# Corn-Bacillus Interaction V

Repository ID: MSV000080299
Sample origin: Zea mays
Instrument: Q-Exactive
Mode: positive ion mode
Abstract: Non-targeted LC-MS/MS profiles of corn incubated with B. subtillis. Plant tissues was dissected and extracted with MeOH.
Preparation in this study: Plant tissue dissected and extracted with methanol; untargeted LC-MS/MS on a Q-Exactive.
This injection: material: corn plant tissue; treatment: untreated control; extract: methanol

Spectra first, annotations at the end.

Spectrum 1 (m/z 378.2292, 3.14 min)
360.224 17
314.211 29 C20H28NO2+
247.137 23
230.130 17 C15H18O2+•
229.122 100 C15H17O2+
219.141 13
215.147 16
211.116 21
202.134 15 C14H18O+•
201.127 73 C14H17O+
173.133 26 C13H17+
159.119 13
147.046 16
133.067 14
132.104 18
131.087 14
119.087 15
86.097 64 C5H12N+
Spectrum 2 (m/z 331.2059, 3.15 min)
331.204 54 C16H31N2O3S+ (precursor)
314.178 18 C16H28NO3S+
286.188 16
285.202 4
269.180 4
268.173 29 C15H26NOS+
268.017 8
253.090 11
251.151 14
211.189 15
210.185 100 C13H24NO+
207.068 12
175.042 8
161.061 4 C10H9O2+
137.061 4
97.012 7
86.097 9 C5H12N+
81.071 7 C6H9+
Spectrum 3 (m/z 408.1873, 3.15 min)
392.216 46
367.081 48
247.136 27
229.122 32 C15H17O2+
177.057 21 C13H7N+•
162.057 20
159.031 35 C9H5NO2+•
147.046 31
145.051 28
127.039 91 C6H7O3+
109.029 46 C6H5O2+
108.045 14
105.018 77 C3H5O4+
99.045 16 C5H7O2+
97.028 60 C5H5O2+
87.009 29 C3H3O3+
85.029 100 C4H5O2+
81.034 26 C5H5O+
Spectrum 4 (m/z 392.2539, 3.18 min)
375.187 9
245.117 17 C15H17O3+
231.138 49 C15H19O2+
227.107 11
219.150 16 C13H19N2O+
217.126 8
213.164 8 C16H21+
213.127 24 C15H17O+
185.165 26 C10H21N2O+
180.102 36 C10H14NO2+
167.034 9 C8H7O4+
150.027 17
149.024 100 C8H5O3+
146.120 8
132.104 9
127.041 9
120.081 65 C8H10N+
86.097 46 C5H12N+
Spectrum 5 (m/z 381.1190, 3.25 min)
213.131 5
178.058 13
177.055 100 C10H9O3+
145.029 19 C9H5O2+
131.070 10 C6H11O3+
117.091 6 C6H13O2+
115.076 12 C6H11O2+
85.029 3
Spectrum 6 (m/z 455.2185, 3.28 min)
280.173 7
279.170 36 C15H23N2O3+
178.058 11
177.055 100 C10H9O3+
147.044 3
145.029 21 C9H5O2+
136.076 4
120.081 3
86.097 6
Spectrum 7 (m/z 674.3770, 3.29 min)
301.252 16 C21H33O+
284.245 26
283.242 100 C21H31+
257.226 12 C19H29+
201.164 10 C15H21+
187.148 19 C14H19+
175.148 11 C13H19+
173.133 11 C13H17+
161.133 13 C12H17+
159.117 15 C12H15+
149.133 10 C11H17+
147.117 12 C11H15+
145.050 27 C6H9O4+
141.018 29 C6H5O4+
135.117 9 C10H15+
127.039 16 C6H7O3+
97.029 10 C5H5O2+
85.029 33 C4H5O2+
Spectrum 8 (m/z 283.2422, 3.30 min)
283.242 100 C21H31+ (precursor)
201.164 17 C15H21+
187.148 26 C14H19+
173.133 17 C13H17+
161.133 12 C12H17+
159.117 26 C12H15+
149.133 7 C11H17+
147.117 13 C11H15+
145.102 9 C11H13+
135.117 8 C10H15+
133.101 8 C10H13+
123.117 15 C9H15+
121.101 8 C9H13+
121.029 8
109.101 8 C8H13+
97.101 17 C7H13+
95.086 10 C7H11+
81.070 13 C6H9+
Spectrum 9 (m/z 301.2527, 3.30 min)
301.252 45 C21H33O+ (precursor)
284.245 31
283.242 100 C21H31+
257.227 30 C19H29+
256.097 39
241.086 37
215.070 37
187.148 22 C14H19+
173.133 23 C13H17+
165.127 36 C11H17O+
161.133 39 C12H17+
159.117 24 C12H15+
149.134 23
147.117 40 C11H15+
135.117 25 C10H15+
109.101 21 C8H13+
95.086 22 C7H11+
81.070 26 C6H9+
Spectrum 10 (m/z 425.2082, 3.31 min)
425.207 5 C24H29N2O5+ (precursor)
280.173 5
279.170 24 C15H23N2O3+
250.163 5
249.160 31 C14H21N2O2+
229.123 7 C15H17O2+
219.150 3
180.102 3
178.058 11
177.055 100 C10H9O3+
148.047 4
147.044 41 C9H7O2+
145.029 25 C9H5O2+
120.081 8 C8H10N+
103.123 3
86.097 4
Spectrum 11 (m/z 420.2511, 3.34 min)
241.155 19 C12H21N2O3+
214.163 15
213.160 100 C11H21N2O2+
213.130 13
197.132 6 C15H17+
180.102 27 C10H14NO2+
169.134 48 C9H17N2O+
165.093 7
147.044 11 C9H7O2+
127.088 6
126.129 8
120.081 24 C8H10N+
112.112 24 C7H14N+
100.076 9 C5H10NO+
95.086 3
86.097 48 C5H12N+
84.082 6 C5H10N+
84.045 5 C4H6NO+
Spectrum 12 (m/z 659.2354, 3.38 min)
416.142 8
415.139 25 C22H23O8+
385.128 9 C21H21O7+
353.102 4 C20H17O6+
279.086 11 C14H15O6+
261.080 4
235.097 11 C13H15O4+
233.081 12 C13H13O4+
221.081 7 C12H13O4+
219.065 4
217.086 4
207.066 6 C11H11O4+
182.053 9
181.050 100 C9H9O4+
177.055 5 C10H9O3+
167.070 13 C9H11O3+
127.039 4 C6H7O3+
85.029 4

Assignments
1 (378.2292): Ion C21H32NO5+, likely [M+H]+ of C21H31NO5; structure open. Confidence 0.93.
2 (331.2059): Ion formula C16H31N2O3S+; adduct and structure open. Likely class: Carboxylic acids and derivatives.
3 (408.1873): Ion formula C17H30NO10+; adduct and structure open. Confidence 0.94.
4 (392.2539): Ion C21H34N3O4+, likely [M+H]+ of C21H33N3O4; structure open. Likely class: Polypeptides. Confidence 0.96.
Candidates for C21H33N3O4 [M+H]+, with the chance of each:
- COC(=O)C(Cc1ccccc1)NC(=O)C(NC(=O)C(N)CC(C)C)C(C)C (in silico): 0.11
- none of these: 0.89
5 (381.1190): Ion formula C18H21O9+; adduct and structure open. Likely class: Cinnamic acids and derivatives. Confidence 0.96.
6 (455.2185): Level 3: related to the [M+H]+ ion of Diferuloyl putrescine, COc1cc(C=CC(=O)NCCCCNC(=O)C=Cc2ccc(O)c(OC)c2)ccc1O, with +CH2 (+14.0157 Da). That gives C25H30N2O6 ([M+H]+). Most simply one more CH2 (methylated form or homolog), position undetermined. The scaffold is a hypothesis.
7 (674.3770): Ion C33H56NO13+, likely [M+NH4]+ of C33H52O13; structure open. Likely class: Steroids and steroid derivatives.
8 (283.2422): Ion formula C21H31+; adduct and structure open. Confidence 0.95.
Candidates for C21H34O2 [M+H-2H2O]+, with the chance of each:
- C=CC1CCC2C3C(O)CC4CC(O)CCC4(C)C3CCC12C: 0.15
- C=CC1CCC2C3CCC4CC(O)CCC4(C)C3CC(O)C12C: 0.09
- none of these: 0.76
9 (301.2527): Ion formula C21H33O+; adduct and structure open. Confidence 0.98.
Candidates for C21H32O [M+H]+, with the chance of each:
- CC(O)C1CCC2C3=CC=C4CCCCC4(C)C3CCC21C: 0.13
- CC(=O)C1(C)CCCC2(C)C3CC=C(C(C)C)C=C3CCC12: 0.12
- CC12CCCCC1=CCC1C2CCC2(C)C(CC=O)CCC12: 0.07
- none of these: 0.68
10 (425.2082): Ion C24H29N2O5+, likely [M+H]+ of C24H28N2O5; structure open. Likely class: Cinnamic acids and derivatives. Confidence 0.98.
Candidates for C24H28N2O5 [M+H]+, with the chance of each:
- COc1cc(C=CC(=O)NCCCCCNC(=O)C=Cc2ccc(O)cc2)ccc1O (in silico): 0.22
- none of these: 0.78
11 (420.2511): Ion C22H34N3O5+, likely [M+H]+ of C22H33N3O5; structure open.
12 (659.2354): Ion C33H39O14+, likely [M+H]+ of C33H38O14; structure open. Likely class: Furanoid lignans.
